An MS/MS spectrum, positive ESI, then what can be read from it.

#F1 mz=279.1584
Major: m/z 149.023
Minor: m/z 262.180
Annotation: Ion C16H23O4+, likely [M+H]+ of C16H22O4; structure open. Class: Benzene and substituted derivatives. Observed at 29.0 min.
Peak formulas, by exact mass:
  149.023 C8H5O3+
Ranked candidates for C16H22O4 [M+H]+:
  Dibutyl phthalate, CCCCOC(=O)c1ccccc1C(=O)OCCCC: 0.29
  Diisobutyl phthalate, CC(C)COC(=O)c1ccccc1C(=O)OCC(C)C: 0.08
  MEHP, CCCCC(CC)COC(=O)c1ccccc1C(=O)O: 0.06
  Octyl hydrogen phthalate, CCCCCCCCOC(=O)c1ccccc1C(=O)O: 0.06
  other: 0.51

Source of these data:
Organism: Homo sapiens
Instrument: LTQ Orbitrap Velos
Sample: method: positive ion mode lipidomics, LC-MS/MS; treatment: mock infection; strain: Huh7 cell line; time: 24 h post infection; material: cultured cells (lipid extract)
Title: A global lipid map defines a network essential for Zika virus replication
